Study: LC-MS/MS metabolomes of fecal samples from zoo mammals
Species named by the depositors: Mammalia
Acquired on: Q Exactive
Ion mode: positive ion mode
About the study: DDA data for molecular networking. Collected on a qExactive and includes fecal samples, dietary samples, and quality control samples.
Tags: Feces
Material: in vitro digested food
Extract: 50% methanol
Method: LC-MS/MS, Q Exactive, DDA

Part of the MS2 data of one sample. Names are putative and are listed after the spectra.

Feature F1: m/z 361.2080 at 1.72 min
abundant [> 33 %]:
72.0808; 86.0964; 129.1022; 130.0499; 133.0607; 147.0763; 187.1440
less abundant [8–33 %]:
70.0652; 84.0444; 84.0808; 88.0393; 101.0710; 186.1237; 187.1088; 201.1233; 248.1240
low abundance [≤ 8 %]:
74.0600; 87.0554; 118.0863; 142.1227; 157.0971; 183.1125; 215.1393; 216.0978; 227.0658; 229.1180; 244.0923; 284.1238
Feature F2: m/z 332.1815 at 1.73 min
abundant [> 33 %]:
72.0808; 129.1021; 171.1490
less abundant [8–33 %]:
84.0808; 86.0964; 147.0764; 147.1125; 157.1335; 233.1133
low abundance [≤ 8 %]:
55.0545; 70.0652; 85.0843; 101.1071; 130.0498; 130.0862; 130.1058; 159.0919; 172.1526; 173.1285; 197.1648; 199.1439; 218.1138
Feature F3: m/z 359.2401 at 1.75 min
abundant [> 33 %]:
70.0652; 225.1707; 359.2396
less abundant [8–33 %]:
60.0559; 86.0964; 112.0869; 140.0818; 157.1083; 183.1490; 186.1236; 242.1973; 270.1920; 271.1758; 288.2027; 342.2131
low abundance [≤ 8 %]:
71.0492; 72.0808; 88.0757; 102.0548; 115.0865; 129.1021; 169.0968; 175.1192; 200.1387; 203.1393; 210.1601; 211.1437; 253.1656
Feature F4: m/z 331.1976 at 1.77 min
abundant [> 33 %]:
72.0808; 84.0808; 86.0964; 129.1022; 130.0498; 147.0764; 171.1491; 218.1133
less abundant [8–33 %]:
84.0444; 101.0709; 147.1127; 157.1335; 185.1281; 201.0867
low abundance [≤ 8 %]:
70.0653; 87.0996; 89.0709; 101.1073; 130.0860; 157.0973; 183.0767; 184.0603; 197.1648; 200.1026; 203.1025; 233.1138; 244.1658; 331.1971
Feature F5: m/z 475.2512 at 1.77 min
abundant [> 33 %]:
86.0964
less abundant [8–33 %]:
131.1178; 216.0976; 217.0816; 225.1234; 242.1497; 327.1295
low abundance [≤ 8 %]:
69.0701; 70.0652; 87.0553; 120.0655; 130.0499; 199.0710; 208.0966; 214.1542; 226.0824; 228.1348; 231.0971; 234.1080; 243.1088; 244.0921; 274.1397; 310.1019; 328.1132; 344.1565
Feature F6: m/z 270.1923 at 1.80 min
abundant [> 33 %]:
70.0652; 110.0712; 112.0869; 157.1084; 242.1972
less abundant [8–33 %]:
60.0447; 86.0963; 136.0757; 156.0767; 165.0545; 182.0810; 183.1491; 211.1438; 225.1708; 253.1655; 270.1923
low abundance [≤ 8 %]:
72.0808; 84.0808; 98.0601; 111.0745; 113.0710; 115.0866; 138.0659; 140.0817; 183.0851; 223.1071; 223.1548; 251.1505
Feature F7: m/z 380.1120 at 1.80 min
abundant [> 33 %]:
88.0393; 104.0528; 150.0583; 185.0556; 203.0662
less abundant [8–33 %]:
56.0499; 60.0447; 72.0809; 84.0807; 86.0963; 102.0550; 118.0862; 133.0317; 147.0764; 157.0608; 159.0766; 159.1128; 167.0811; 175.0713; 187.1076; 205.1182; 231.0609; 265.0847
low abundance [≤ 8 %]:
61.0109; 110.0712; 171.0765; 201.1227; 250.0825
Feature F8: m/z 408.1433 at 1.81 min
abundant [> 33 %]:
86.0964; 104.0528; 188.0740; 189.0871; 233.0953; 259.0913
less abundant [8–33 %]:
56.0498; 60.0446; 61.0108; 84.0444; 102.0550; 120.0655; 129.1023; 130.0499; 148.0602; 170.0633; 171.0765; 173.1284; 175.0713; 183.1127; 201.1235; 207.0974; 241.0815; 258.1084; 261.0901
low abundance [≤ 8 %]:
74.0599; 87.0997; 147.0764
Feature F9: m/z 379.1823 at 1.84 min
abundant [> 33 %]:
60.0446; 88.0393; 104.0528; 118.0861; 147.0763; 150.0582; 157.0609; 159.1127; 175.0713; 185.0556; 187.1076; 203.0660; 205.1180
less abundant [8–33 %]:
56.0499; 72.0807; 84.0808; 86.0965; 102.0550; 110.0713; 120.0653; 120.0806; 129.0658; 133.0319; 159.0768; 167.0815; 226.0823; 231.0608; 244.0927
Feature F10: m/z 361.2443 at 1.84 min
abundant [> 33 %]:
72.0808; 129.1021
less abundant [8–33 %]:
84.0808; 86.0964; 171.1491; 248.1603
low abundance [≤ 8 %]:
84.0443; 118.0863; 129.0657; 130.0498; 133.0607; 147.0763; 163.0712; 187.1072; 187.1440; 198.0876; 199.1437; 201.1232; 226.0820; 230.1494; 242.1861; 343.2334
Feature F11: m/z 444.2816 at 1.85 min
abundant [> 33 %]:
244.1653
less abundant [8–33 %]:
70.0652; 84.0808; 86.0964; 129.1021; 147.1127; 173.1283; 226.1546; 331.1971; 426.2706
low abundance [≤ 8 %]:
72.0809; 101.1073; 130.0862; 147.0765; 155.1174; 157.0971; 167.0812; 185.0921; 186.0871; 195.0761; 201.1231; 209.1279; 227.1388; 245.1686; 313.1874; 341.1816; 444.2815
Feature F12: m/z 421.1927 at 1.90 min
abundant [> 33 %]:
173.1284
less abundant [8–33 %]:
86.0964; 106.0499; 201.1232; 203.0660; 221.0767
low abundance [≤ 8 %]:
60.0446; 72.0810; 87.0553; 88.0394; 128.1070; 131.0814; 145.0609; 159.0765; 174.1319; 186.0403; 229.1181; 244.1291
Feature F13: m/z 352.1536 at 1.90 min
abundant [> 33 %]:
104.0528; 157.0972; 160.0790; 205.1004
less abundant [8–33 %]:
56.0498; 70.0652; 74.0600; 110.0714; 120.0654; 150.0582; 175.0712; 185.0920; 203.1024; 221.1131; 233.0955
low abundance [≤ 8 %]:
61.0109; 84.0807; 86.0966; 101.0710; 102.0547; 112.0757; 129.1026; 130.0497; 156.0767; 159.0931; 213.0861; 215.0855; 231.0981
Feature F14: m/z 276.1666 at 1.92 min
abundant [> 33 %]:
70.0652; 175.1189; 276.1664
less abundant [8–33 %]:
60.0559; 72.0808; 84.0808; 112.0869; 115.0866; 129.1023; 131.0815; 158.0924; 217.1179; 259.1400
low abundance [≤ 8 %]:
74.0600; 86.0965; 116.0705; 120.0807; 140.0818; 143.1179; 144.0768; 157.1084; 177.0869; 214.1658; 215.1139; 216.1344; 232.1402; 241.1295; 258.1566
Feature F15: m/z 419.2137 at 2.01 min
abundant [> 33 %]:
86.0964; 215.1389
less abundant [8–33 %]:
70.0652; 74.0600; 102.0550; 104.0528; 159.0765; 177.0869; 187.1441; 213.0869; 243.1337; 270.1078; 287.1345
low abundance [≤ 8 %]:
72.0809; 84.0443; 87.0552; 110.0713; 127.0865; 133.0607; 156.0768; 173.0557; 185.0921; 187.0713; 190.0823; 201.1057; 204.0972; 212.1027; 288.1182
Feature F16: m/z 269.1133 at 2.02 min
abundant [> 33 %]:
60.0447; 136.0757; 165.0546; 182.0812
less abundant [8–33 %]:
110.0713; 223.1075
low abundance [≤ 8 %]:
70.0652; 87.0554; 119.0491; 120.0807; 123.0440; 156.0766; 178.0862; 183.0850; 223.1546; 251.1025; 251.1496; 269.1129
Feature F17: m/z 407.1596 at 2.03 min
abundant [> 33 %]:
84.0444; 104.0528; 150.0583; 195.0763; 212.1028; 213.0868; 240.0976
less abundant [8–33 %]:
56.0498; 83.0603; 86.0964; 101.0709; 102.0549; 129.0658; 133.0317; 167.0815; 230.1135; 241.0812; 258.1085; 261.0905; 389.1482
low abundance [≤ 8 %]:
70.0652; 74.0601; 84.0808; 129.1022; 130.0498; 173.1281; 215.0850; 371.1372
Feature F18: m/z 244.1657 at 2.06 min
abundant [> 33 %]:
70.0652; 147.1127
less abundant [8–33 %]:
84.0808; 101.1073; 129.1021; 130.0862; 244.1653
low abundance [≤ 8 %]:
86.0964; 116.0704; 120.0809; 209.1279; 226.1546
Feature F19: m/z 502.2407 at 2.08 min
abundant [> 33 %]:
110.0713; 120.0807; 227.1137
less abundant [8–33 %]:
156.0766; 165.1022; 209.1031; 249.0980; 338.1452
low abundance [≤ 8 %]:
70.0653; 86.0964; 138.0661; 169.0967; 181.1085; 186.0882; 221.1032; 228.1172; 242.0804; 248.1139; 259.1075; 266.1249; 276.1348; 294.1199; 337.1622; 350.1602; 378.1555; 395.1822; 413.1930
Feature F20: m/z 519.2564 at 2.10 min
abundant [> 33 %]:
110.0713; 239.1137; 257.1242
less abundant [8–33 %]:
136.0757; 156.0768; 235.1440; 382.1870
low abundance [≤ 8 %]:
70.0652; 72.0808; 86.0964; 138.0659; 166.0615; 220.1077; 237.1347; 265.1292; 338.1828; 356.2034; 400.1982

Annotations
F1 (361.2080): Ion C15H29N4O6+, likely [M+H]+ of C15H28N4O6; structure open. Likely class: Polypeptides.
Fragment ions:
- m/z 284.1238 C12H18N3O5+ (loss of C3H11NO)
- m/z 248.1240 C9H18N3O5+ (loss of C6H11NO)
- m/z 244.0923 C9H14N3O5+ (loss of C6H15NO)
- m/z 229.1180 C10H17N2O4+ (loss of C5H12N2O2)
- m/z 216.0978 C8H14N3O4+ (loss of C7H15NO2)
- m/z 215.1393 C10H19N2O3+ (loss of C5H10N2O3)
- m/z 201.1233 C9H17N2O3+ (loss of C6H12N2O3)
- m/z 187.1440 C9H19N2O2+ (loss of C6H10N2O4)
- m/z 186.1237 C8H16N3O2+ (loss of C7H13NO4)
- m/z 183.1125 C9H15N2O2+ (loss of C6H14N2O4)
- m/z 157.0971 C7H13N2O2+
- m/z 147.0763 C5H11N2O3+
- m/z 142.1227 C8H16NO+
- m/z 133.0607 C4H9N2O3+
- m/z 130.0499 C5H8NO3+
- m/z 129.1022 C6H13N2O+
- m/z 118.0863 C5H12NO2+
- m/z 101.0710 C4H9N2O+
- m/z 88.0393 C3H6NO2+
- m/z 87.0554 C3H7N2O+
- m/z 86.0964 C5H12N+
- m/z 84.0808 C5H10N+
- m/z 84.0444 C4H6NO+
- m/z 74.0600 C3H8NO+
- m/z 72.0808 C4H10N+
- m/z 70.0652 C4H8N+
F2 (332.1815): Ion C14H26N3O6+, likely [M+H]+ of C14H25N3O6; structure open.
Fragment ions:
- m/z 233.1133 C9H17N2O5+ (loss of C5H9NO)
- m/z 199.1439 C10H19N2O2+ (loss of C4H7NO4)
- m/z 171.1490 C9H19N2O+ (loss of C5H7NO5)
- m/z 157.1335 C8H17N2O+ (loss of C6H9NO5)
- m/z 147.1125 C6H15N2O2+ (loss of C8H11NO4)
- m/z 147.0764 C5H11N2O3+ (loss of C9H15NO3)
- m/z 130.0862 C6H12NO2+
- m/z 130.0498 C5H8NO3+
- m/z 129.1021 C6H13N2O+
- m/z 86.0964 C5H12N+
- m/z 84.0808 C5H10N+
- m/z 72.0808 C4H10N+
Possible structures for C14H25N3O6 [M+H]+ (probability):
- Val-Val-Asp, CC(C)C(N)C(=O)NC(C(=O)NC(CC(=O)O)C(=O)O)C(C)C 16%
- something else 84%
F3 (359.2401): Ion C15H31N6O4+, likely [M+H]+ of C15H30N6O4; structure open. Likely class: Polypeptides.
Fragment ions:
- m/z 359.2396 C15H31N6O4+ (precursor)
- m/z 342.2131 C15H28N5O4+ (loss of NH3)
- m/z 288.2027 C12H26N5O3+ (loss of C3H5NO)
- m/z 271.1758 C12H23N4O3+ (loss of C3H8N2O)
- m/z 270.1920 C12H24N5O2+ (loss of C3H7NO2)
- m/z 253.1656 C12H21N4O2+ (loss of C3H10N2O2)
- m/z 242.1973 C11H24N5O+ (loss of C4H7NO3)
- m/z 225.1707 C11H21N4O+ (loss of C4H10N2O3)
- m/z 211.1437 C11H19N2O2+ (loss of C4H12N4O2)
- m/z 210.1601 C11H20N3O+ (loss of C4H11N3O3)
- m/z 203.1393 C9H19N2O3+ (loss of C6H12N4O)
- m/z 200.1387 C9H18N3O2+ (loss of C6H13N3O2)
- m/z 186.1236 C8H16N3O2+ (loss of C7H15N3O2)
- m/z 183.1490 C10H19N2O+ (loss of C5H12N4O3)
- m/z 175.1192 C6H15N4O2+ (loss of C9H16N2O2)
- m/z 169.0968 C8H13N2O2+ (loss of C7H18N4O2)
- m/z 157.1083 C6H13N4O+
- m/z 140.0818 C6H10N3O+
- m/z 129.1021 C6H13N2O+
- m/z 115.0865 C5H11N2O+
- m/z 112.0869 C5H10N3+
- m/z 102.0548 C4H8NO2+
- m/z 88.0757 C4H10NO+
- m/z 86.0964 C5H12N+
- m/z 72.0808 C4H10N+
- m/z 71.0492 C4H7O+
- m/z 70.0652 C4H8N+
Possible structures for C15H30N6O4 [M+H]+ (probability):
- Arg-Leu-Ala, CC(C)CC(NC(=O)C(N)CCCN=C(N)N)C(=O)NC(C)C(=O)O 16%
- Arg-Ile-Ala, CCC(C)C(NC(=O)C(N)CCCN=C(N)N)C(=O)NC(C)C(=O)O 9%
- something else 75%
F4 (331.1976): Ion C14H27N4O5+, likely [M+H]+ of C14H26N4O5; structure open. Likely class: Polypeptides.
Fragment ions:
- m/z 331.1971 C14H27N4O5+ (precursor)
- m/z 233.1138 C9H17N2O5+ (loss of C5H10N2)
- m/z 218.1133 C8H16N3O4+ (loss of C6H11NO)
- m/z 201.0867 C8H13N2O4+ (loss of C6H14N2O)
- m/z 197.1648 C11H21N2O+ (loss of C3H6N2O4)
- m/z 185.1281 C9H17N2O2+ (loss of C5H10N2O3)
- m/z 184.0603 C8H10NO4+ (loss of C6H17N3O)
- m/z 171.1491 C9H19N2O+ (loss of C5H8N2O4)
- m/z 157.1335 C8H17N2O+ (loss of C6H10N2O4)
- m/z 147.1127 C6H15N2O2+ (loss of C8H12N2O3)
- m/z 147.0764 C5H11N2O3+ (loss of C9H16N2O2)
- m/z 130.0860 C6H12NO2+
- m/z 130.0498 C5H8NO3+
- m/z 129.1022 C6H13N2O+
- m/z 101.1073 C5H13N2+
- m/z 101.0709 C4H9N2O+
- m/z 86.0964 C5H12N+
- m/z 84.0808 C5H10N+
- m/z 84.0444 C4H6NO+
- m/z 72.0808 C4H10N+
- m/z 70.0653 C4H8N+
Possible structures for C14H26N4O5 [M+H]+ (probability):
- Ala-Leu-Gln, CC(C)CC(NC(=O)C(C)N)C(=O)NC(CCC(N)=O)C(=O)O 25%
- Ala-Ile-Gln, CCC(C)C(NC(=O)C(C)N)C(=O)NC(CCC(N)=O)C(=O)O 11%
- something else 64%
F5 (475.2512): Ion C19H35N6O8+, likely [M+H]+ of C19H34N6O8; structure open. Likely class: Polypeptides.
Fragment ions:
- m/z 344.1565 C13H22N5O6+ (loss of C6H13NO2)
- m/z 327.1295 C13H19N4O6+ (loss of C6H16N2O2)
- m/z 244.0921 C9H14N3O5+
- m/z 242.1497 C11H20N3O3+
- m/z 234.1080 C8H16N3O5+
- m/z 225.1234 C11H17N2O3+
- m/z 217.0816 C8H13N2O5+
- m/z 216.0976 C8H14N3O4+
- m/z 208.0966 C11H14NO3+
- m/z 131.1178 C6H15N2O+
- m/z 120.0655 C4H10NO3+
- m/z 86.0964 C5H12N+
- m/z 70.0652 C4H8N+
Possible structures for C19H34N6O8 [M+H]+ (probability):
- CC(C)CC(N)C(=O)NC(CCC(N)=O)C(=O)NC(CCC(N)=O)C(=O)NC(CO)C(=O)O (in silico) 8%
- CCC(C)C(N)C(=O)NC(CCC(N)=O)C(=O)NC(CCC(N)=O)C(=O)NC(CO)C(=O)O (in silico) 4%
- something else 88%
F6 (270.1923): Ion formula C12H24N5O2+; adduct and structure open. Likely class: Carboxylic acids and derivatives.
Fragment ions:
- m/z 270.1923 C12H24N5O2+ (precursor)
- m/z 253.1655 C12H21N4O2+ (loss of NH3)
- m/z 242.1972 C11H24N5O+ (loss of CO)
- m/z 225.1708 C11H21N4O+ (loss of CH3NO)
- m/z 223.1548 C11H19N4O+ (loss of CH5NO)
- m/z 211.1438 C11H19N2O2+ (loss of CH5N3)
- m/z 183.1491 C10H19N2O+ (loss of C2H5N3O)
- m/z 157.1084 C6H13N4O+ (loss of C6H11NO)
- m/z 156.0767 C6H10N3O2+ (loss of C6H14N2)
- m/z 140.0817 C6H10N3O+ (loss of C6H14N2O)
- m/z 138.0659 C6H8N3O+ (loss of C6H16N2O)
- m/z 136.0757 C8H10NO+ (loss of C4H14N4O)
- m/z 115.0866 C5H11N2O+ (loss of C7H13N3O)
- m/z 113.0710 C5H9N2O+ (loss of C7H15N3O)
- m/z 112.0869 C5H10N3+ (loss of C7H14N2O2)
- m/z 110.0712 C5H8N3+ (loss of C7H16N2O2)
- m/z 98.0601 C5H8NO+ (loss of C7H16N4O)
- m/z 86.0963 C5H12N+ (loss of C7H12N4O2)
- m/z 84.0808 C5H10N+ (loss of C7H14N4O2)
- m/z 72.0808 C4H10N+ (loss of C8H14N4O2)
- m/z 70.0652 C4H8N+
- m/z 60.0447 C2H6NO+
F7 (380.1120): Ion C13H22N3O8S+, likely [M+H]+ of C13H21N3O8S; structure open. Likely class: Polypeptides.
Fragment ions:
- m/z 265.0847 C9H17N2O5S+ (loss of C4H5NO3)
- m/z 250.0825 C11H12N3O4+ (loss of C2H10O4S)
- m/z 231.0609 C8H11N2O6+ (loss of C5H11NO2S)
- m/z 205.1182 C8H17N2O4+ (loss of C5H5NO4S)
- m/z 203.0662 C7H11N2O5+ (loss of C6H11NO3S)
- m/z 201.1227 C9H17N2O3+ (loss of C4H5NO5S)
- m/z 187.1076 C8H15N2O3+ (loss of C5H7NO5S)
- m/z 185.0556 C7H9N2O4+ (loss of C6H13NO4S)
- m/z 175.0713 C6H11N2O4+
- m/z 171.0765 C7H11N2O3+
- m/z 167.0811 C8H11N2O2+
- m/z 159.1128 C7H15N2O2+
- m/z 159.0766 C6H11N2O3+
- m/z 157.0608 C6H9N2O3+
- m/z 150.0583 C5H12NO2S+
- m/z 147.0764 C5H11N2O3+
- m/z 133.0317 C5H9O2S+
- m/z 118.0862 C5H12NO2+
- m/z 110.0712 C5H8N3+
- m/z 104.0528 C4H10NS+
- m/z 102.0550 C4H8NO2+
- m/z 88.0393 C3H6NO2+
- m/z 86.0963 C5H12N+
- m/z 84.0807 C5H10N+
- m/z 72.0809 C4H10N+
- m/z 61.0109 C2H5S+
- m/z 60.0447 C2H6NO+
- m/z 56.0499 C3H6N+
Possible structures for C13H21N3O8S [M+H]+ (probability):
- Asp-Asp-Met, CSCCC(NC(=O)C(CC(=O)O)NC(=O)C(N)CC(=O)O)C(=O)O 51%
- something else 49%
F8 (408.1433): Ion C15H26N3O8S+, likely [M+H]+ of C15H25N3O8S; structure open.
Fragment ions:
- m/z 261.0901 C10H17N2O4S+ (loss of C5H9NO4)
- m/z 258.1084 C10H16N3O5+ (loss of C5H10O3S)
- m/z 241.0815 C10H13N2O5+ (loss of C5H13NO3S)
- m/z 233.0953 C9H17N2O3S+ (loss of C6H9NO5)
- m/z 207.0974 C7H15N2O5+
- m/z 201.1235 C9H17N2O3+
- m/z 189.0871 C7H13N2O4+
- m/z 188.0740 C8H14NO2S+
- m/z 183.1127 C9H15N2O2+
- m/z 175.0713 C6H11N2O4+
- m/z 173.1284 C8H17N2O2+
- m/z 171.0765 C7H11N2O3+
- m/z 170.0633 C8H12NOS+
- m/z 148.0602 C5H10NO4+
- m/z 147.0764 C5H11N2O3+
- m/z 130.0499 C5H8NO3+
- m/z 129.1023 C6H13N2O+
- m/z 120.0655 C4H10NO3+
- m/z 104.0528 C4H10NS+
- m/z 102.0550 C4H8NO2+
- m/z 86.0964 C5H12N+
- m/z 84.0444 C4H6NO+
- m/z 74.0599 C3H8NO+
- m/z 61.0108 C2H5S+
- m/z 60.0446 C2H6NO+
- m/z 56.0498 C3H6N+
Possible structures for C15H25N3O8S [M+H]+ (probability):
- Met-Glu-Glu, CSCCC(N)C(=O)NC(CCC(=O)O)C(=O)NC(CCC(=O)O)C(=O)O 45%
- something else 55%
F9 (379.1823): Ion C14H27N4O8+, likely [M+H]+ of C14H26N4O8; structure open. Likely class: Polypeptides.
Fragment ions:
- m/z 244.0927 C9H14N3O5+ (loss of C5H13NO3)
- m/z 231.0608 C8H11N2O6+ (loss of C6H16N2O2)
- m/z 205.1180 C8H17N2O4+ (loss of C6H10N2O4)
- m/z 203.0660 C7H11N2O5+ (loss of C7H16N2O3)
- m/z 187.1076 C8H15N2O3+ (loss of C6H12N2O5)
- m/z 185.0556 C7H9N2O4+ (loss of C7H18N2O4)
- m/z 175.0713 C6H11N2O4+
- m/z 167.0815 C8H11N2O2+
- m/z 159.1127 C7H15N2O2+
- m/z 159.0768 C6H11N2O3+
- m/z 157.0609 C6H9N2O3+
- m/z 147.0763 C5H11N2O3+
- m/z 129.0658 C5H9N2O2+
- m/z 120.0806 C8H10N+
- m/z 120.0653 C4H10NO3+
- m/z 118.0861 C5H12NO2+
- m/z 110.0713 C5H8N3+
- m/z 102.0550 C4H8NO2+
- m/z 88.0393 C3H6NO2+
- m/z 86.0965 C5H12N+
- m/z 84.0808 C5H10N+
- m/z 72.0807 C4H10N+
- m/z 60.0446 C2H6NO+
- m/z 56.0499 C3H6N+
Possible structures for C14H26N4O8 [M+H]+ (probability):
- CC(C)C(NC(=O)C(CO)NC(=O)C(CO)NC(=O)C(N)CO)C(=O)O (in silico) 20%
- CC(C)C(NC(=O)C(N)CO)C(=O)NC(CO)C(=O)NC(CO)C(=O)O 4%
- something else 76%
F10 (361.2443): Ion C16H33N4O5+, likely [M+H]+ of C16H32N4O5; structure open. Likely class: Polypeptides.
Fragment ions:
- m/z 248.1603 C10H22N3O4+ (loss of C6H11NO)
- m/z 242.1861 C12H24N3O2+ (loss of C4H9NO3)
- m/z 187.1440 C9H19N2O2+ (loss of C7H14N2O3)
- m/z 171.1491 C9H19N2O+ (loss of C7H14N2O4)
- m/z 163.0712 C5H11N2O4+ (loss of C11H22N2O)
- m/z 147.0763 C5H11N2O3+
- m/z 129.1021 C6H13N2O+
- m/z 86.0964 C5H12N+
- m/z 84.0808 C5H10N+
- m/z 72.0808 C4H10N+
F11 (444.2816): Ion C20H38N5O6+, likely [M+H]+ of C20H37N5O6; structure open. Likely class: Polypeptides.
Fragment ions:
- m/z 444.2815 C20H38N5O6+ (precursor)
- m/z 426.2706 C20H36N5O5+ (loss of H2O)
- m/z 341.1816 C15H25N4O5+ (loss of C5H13NO)
- m/z 331.1971 C14H27N4O5+ (loss of C6H11NO)
- m/z 244.1653 C11H22N3O3+
- m/z 226.1546 C11H20N3O2+
- m/z 201.1231 C9H17N2O3+
- m/z 173.1283 C8H17N2O2+
- m/z 147.1127 C6H15N2O2+
- m/z 130.0862 C6H12NO2+
- m/z 129.1021 C6H13N2O+
- m/z 101.1073 C5H13N2+
- m/z 86.0964 C5H12N+
- m/z 84.0808 C5H10N+
- m/z 70.0652 C4H8N+
F12 (421.1927): Ion C16H29N4O9+, likely [M+H]+ of C16H28N4O9; structure open. Likely class: Polypeptides.
Fragment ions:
- m/z 221.0767 C7H13N2O6+
- m/z 203.0660 C7H11N2O5+
- m/z 201.1232 C9H17N2O3+
- m/z 173.1284 C8H17N2O2+
- m/z 106.0499 C3H8NO3+
- m/z 87.0553 C3H7N2O+
- m/z 86.0964 C5H12N+
- m/z 60.0446 C2H6NO+
Possible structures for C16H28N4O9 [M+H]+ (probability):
- CC(C)CC(NC(=O)C(N)CO)C(=O)NC(CC(=O)O)C(=O)NC(CO)C(=O)O (in silico) 6%
- CCC(C)C(NC(=O)C(N)CO)C(=O)NC(CC(=O)O)C(=O)NC(CO)C(=O)O (in silico) 4%
- something else 90%
F13 (352.1536): Ion C13H26N3O6S+, likely [M+H]+ of C13H25N3O6S; structure open. Likely class: Carboxylic acids and derivatives.
Fragment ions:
- m/z 233.0955 C9H17N2O3S+ (loss of C4H9NO3)
- m/z 231.0981 C9H15N2O5+ (loss of C4H11NOS)
- m/z 221.1131 C8H17N2O5+ (loss of C5H9NOS)
- m/z 215.0855 C9H15N2O2S+ (loss of C4H11NO4)
- m/z 213.0861 C9H13N2O4+ (loss of C4H13NO2S)
- m/z 205.1004 C8H17N2O2S+ (loss of C5H9NO4)
- m/z 203.1024 C8H15N2O4+ (loss of C5H11NO2S)
- m/z 185.0920 C8H13N2O3+ (loss of C5H13NO3S)
- m/z 175.0712 C6H11N2O4+ (loss of C7H15NO2S)
- m/z 160.0790 C7H14NOS+ (loss of C6H12N2O5)
- m/z 157.0972 C7H13N2O2+ (loss of C6H13NO4S)
- m/z 156.0767 C6H10N3O2+ (loss of C7H16O4S)
- m/z 150.0582 C5H12NO2S+
- m/z 130.0497 C5H8NO3+
- m/z 129.1026 C6H13N2O+
- m/z 120.0654 C4H10NO3+
- m/z 112.0757 C6H10NO+
- m/z 110.0714 C5H8N3+
- m/z 104.0528 C4H10NS+
- m/z 102.0547 C4H8NO2+
- m/z 101.0710 C4H9N2O+
- m/z 86.0966 C5H12N+
- m/z 84.0807 C5H10N+
- m/z 74.0600 C3H8NO+
- m/z 70.0652 C4H8N+
- m/z 61.0109 C2H5S+
- m/z 56.0498 C3H6N+
Possible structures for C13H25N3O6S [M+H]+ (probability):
- Met-Thr-Thr, CSCCC(N)C(=O)NC(C(=O)NC(C(=O)O)C(C)O)C(C)O 45%
- something else 55%
F14 (276.1666): Ion C10H22N5O4+, likely [M+H]+ of C10H21N5O4; structure open. Likely class: Carboxylic acids and derivatives.
Fragment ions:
- m/z 276.1664 C10H22N5O4+ (precursor)
- m/z 259.1400 C10H19N4O4+ (loss of NH3)
- m/z 258.1566 C10H20N5O3+ (loss of H2O)
- m/z 241.1295 C10H17N4O3+ (loss of H2O + NH3)
- m/z 232.1402 C8H18N5O3+ (loss of C2H4O)
- m/z 217.1179 C9H17N2O4+ (loss of CH5N3)
- m/z 216.1344 C9H18N3O3+ (loss of CH4N2O)
- m/z 215.1139 C8H15N4O3+ (loss of C2H7NO)
- m/z 214.1658 C9H20N5O+ (loss of CH2O3)
- m/z 177.0869 C6H13N2O4+ (loss of C4H9N3)
- m/z 175.1189 C6H15N4O2+ (loss of C4H7NO2)
- m/z 158.0924 C6H12N3O2+ (loss of C4H10N2O2)
- m/z 157.1084 C6H13N4O+ (loss of C4H9NO3)
- m/z 144.0768 C5H10N3O2+ (loss of C5H12N2O2)
- m/z 143.1179 C7H15N2O+ (loss of C3H7N3O3)
- m/z 140.0818 C6H10N3O+ (loss of C4H12N2O3)
- m/z 131.0815 C5H11N2O2+ (loss of C5H11N3O2)
- m/z 129.1023 C6H13N2O+ (loss of C4H9N3O3)
- m/z 120.0807 C8H10N+ (loss of C2H12N4O4)
- m/z 116.0705 C5H10NO2+ (loss of C5H12N4O2)
- m/z 115.0866 C5H11N2O+ (loss of C5H11N3O3)
- m/z 112.0869 C5H10N3+ (loss of C5H12N2O4)
- m/z 86.0965 C5H12N+ (loss of C5H10N4O4)
- m/z 84.0808 C5H10N+ (loss of C5H12N4O4)
- m/z 74.0600 C3H8NO+
- m/z 72.0808 C4H10N+
- m/z 70.0652 C4H8N+
Possible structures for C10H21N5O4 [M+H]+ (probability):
- CC(O)C(N)C(=O)NC(CCCN=C(N)N)C(=O)O 30%
- Arginylthreonine, CC(O)C(NC(=O)C(N)CCCNC(=N)N)C(=O)O 6%
- something else 64%
F15 (419.2137): Ion C17H31N4O8+, likely [M+H]+ of C17H30N4O8; structure open. Likely class: Polypeptides.
Fragment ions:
- m/z 288.1182 C11H18N3O6+ (loss of C6H13NO2)
- m/z 287.1345 C11H19N4O5+ (loss of C6H12O3)
- m/z 270.1078 C11H16N3O5+ (loss of C6H15NO3)
- m/z 243.1337 C11H19N2O4+ (loss of C6H12N2O4)
- m/z 215.1389 C10H19N2O3+
- m/z 213.0869 C9H13N2O4+
- m/z 212.1027 C9H14N3O3+
- m/z 190.0823 C6H12N3O4+
- m/z 187.1441 C9H19N2O2+
- m/z 187.0713 C7H11N2O4+
- m/z 185.0921 C8H13N2O3+
- m/z 177.0869 C6H13N2O4+
- m/z 173.0557 C6H9N2O4+
- m/z 159.0765 C6H11N2O3+
- m/z 156.0768 C6H10N3O2+
- m/z 133.0607 C4H9N2O3+
- m/z 127.0865 C6H11N2O+
- m/z 110.0713 C5H8N3+
- m/z 102.0550 C4H8NO2+
- m/z 86.0964 C5H12N+
- m/z 84.0443 C4H6NO+
- m/z 74.0600 C3H8NO+
- m/z 72.0809 C4H10N+
- m/z 70.0652 C4H8N+
F16 (269.1133): Level 2: Ser-Tyr | C12H16N2O5 | [M+H]+ | C(=O)(NC(Cc1ccc(O)cc1)C(=O)O)C(N)CO. Compound class: Carboxylic acids and derivatives.
Fragment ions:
- m/z 269.1129 C12H17N2O5+ (precursor)
- m/z 251.1025 C12H15N2O4+ (loss of H2O)
- m/z 223.1075 C11H15N2O3+ (loss of CH2O2)
- m/z 182.0812 C9H12NO3+ (loss of C3H5NO2)
- m/z 178.0862 C10H12NO2+ (loss of C2H5NO3)
- m/z 165.0546 C9H9O3+ (loss of C3H8N2O2)
- m/z 136.0757 C8H10NO+ tyrosine immonium
- m/z 123.0440 C7H7O2+ (loss of C5H10N2O3)
- m/z 119.0491 C8H7O+ (loss of C4H10N2O4)
- m/z 87.0554 C3H7N2O+ (loss of C9H10O4)
- m/z 60.0447 C2H6NO+
F17 (407.1596): Ion C15H27N4O7S+, likely [M+H]+ of C15H26N4O7S; structure open.
Fragment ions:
- m/z 389.1482 C15H25N4O6S+ (loss of H2O)
- m/z 371.1372 C15H23N4O5S+ (loss of 2 H2O)
- m/z 261.0905 C10H17N2O4S+ (loss of C5H10N2O3)
- m/z 258.1085 C10H16N3O5+ (loss of C5H11NO2S)
- m/z 241.0812 C10H13N2O5+ (loss of C5H14N2O2S)
- m/z 240.0976 C10H14N3O4+ (loss of C5H13NO3S)
- m/z 230.1135 C9H16N3O4+ (loss of C6H11NO3S)
- m/z 213.0868 C9H13N2O4+ (loss of C6H14N2O3S)
- m/z 212.1028 C9H14N3O3+ (loss of C6H13NO4S)
- m/z 195.0763 C9H11N2O3+
- m/z 167.0815 C8H11N2O2+
- m/z 150.0583 C5H12NO2S+
- m/z 133.0317 C5H9O2S+
- m/z 130.0498 C5H8NO3+
- m/z 129.0658 C5H9N2O2+
- m/z 104.0528 C4H10NS+
- m/z 102.0549 C4H8NO2+
- m/z 101.0709 C4H9N2O+
- m/z 86.0964 C5H12N+
- m/z 84.0808 C5H10N+
- m/z 84.0444 C4H6NO+
- m/z 83.0603 C4H7N2+
- m/z 70.0652 C4H8N+
- m/z 56.0498 C3H6N+
Possible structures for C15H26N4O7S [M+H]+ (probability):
- Gln-Glu-Met, CSCCC(NC(=O)C(CCC(=O)O)NC(=O)C(N)CCC(N)=O)C(=O)O 45%
- Glu-Gln-Met, CSCCC(NC(=O)C(CCC(N)=O)NC(=O)C(N)CCC(=O)O)C(=O)O 5%
- something else 50%
F18 (244.1657): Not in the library, but it fragments like H-Lys-Leu-OH (CC(C)CC(NC(=O)C(N)CCCCN)C(=O)O) offset by -16.0313 = -CH4. 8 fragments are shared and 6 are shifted. So [M+H]+ of C11H21N3O3. The scaffold is a hypothesis.
Fragment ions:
- m/z 244.1653 C11H22N3O3+ (precursor)
- m/z 226.1546 C11H20N3O2+ (loss of H2O)
- m/z 209.1279 C11H17N2O2+ (loss of H2O + NH3)
- m/z 147.1127 C6H15N2O2+ (loss of C5H7NO)
- m/z 130.0862 C6H12NO2+ (loss of C5H10N2O)
- m/z 129.1021 C6H13N2O+ (loss of C5H9NO2)
- m/z 120.0809 C8H10N+ (loss of C3H12N2O3)
- m/z 116.0704 C5H10NO2+ (loss of C6H12N2O)
- m/z 101.1073 C5H13N2+ (loss of C6H9NO3)
- m/z 86.0964 C5H12N+ (loss of C6H10N2O3)
- m/z 84.0808 C5H10N+ (loss of C6H12N2O3)
- m/z 70.0652 C4H8N+ (loss of C7H14N2O3)
F19 (502.2407): Ion C23H32N7O6+, likely [M+H]+ of C23H31N7O6; structure open. Likely class: Polypeptides.
Fragment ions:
- m/z 413.1930 C20H25N6O4+ (loss of C3H7NO2)
- m/z 395.1822 C20H23N6O3+ (loss of C3H9NO3)
- m/z 378.1555 C20H20N5O3+ (loss of C3H12N2O3)
- m/z 338.1452 C14H20N5O5+ (loss of C9H12N2O)
- m/z 337.1622 C14H21N6O4+ (loss of C9H11NO2)
- m/z 276.1348 C14H18N3O3+
- m/z 259.1075 C14H15N2O3+
- m/z 249.0980 C11H13N4O3+
- m/z 248.1139 C11H14N5O2+
- m/z 242.0804 C14H12NO3+
- m/z 227.1137 C9H15N4O3+
- m/z 221.1032 C10H13N4O2+
- m/z 209.1031 C9H13N4O2+
- m/z 181.1085 C8H13N4O+
- m/z 165.1022 C9H13N2O+
- m/z 156.0766 C6H10N3O2+
- m/z 138.0661 C6H8N3O+
- m/z 120.0807 C8H10N+
- m/z 110.0713 C5H8N3+
- m/z 86.0964 C5H12N+
- m/z 70.0653 C4H8N+
Possible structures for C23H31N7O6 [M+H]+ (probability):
- CC(NC(=O)C(Cc1cnc[nH]1)NC(=O)C(CCC(N)=O)NC(=O)C(N)Cc1ccccc1)C(=O)O (in silico) 24%
- something else 76%
F20 (519.2564): Ion C24H35N6O7+, likely [M+H]+ of C24H34N6O7; structure open. Likely class: Polypeptides.
Fragment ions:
- m/z 400.1982 C20H26N5O4+ (loss of C4H9NO3)
- m/z 257.1242 C10H17N4O4+
- m/z 239.1137 C10H15N4O3+
- m/z 237.1347 C11H17N4O2+
- m/z 235.1440 C13H19N2O2+
- m/z 156.0768 C6H10N3O2+
- m/z 138.0659 C6H8N3O+
- m/z 136.0757 C8H10NO+
- m/z 110.0713 C5H8N3+
- m/z 86.0964 C5H12N+
- m/z 72.0808 C4H10N+
Possible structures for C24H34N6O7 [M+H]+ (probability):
- CC(C)C(NC(=O)C(N)Cc1ccc(O)cc1)C(=O)NC(Cc1cnc[nH]1)C(=O)NC(C(=O)O)C(C)O (in silico) 20%
- something else 80%
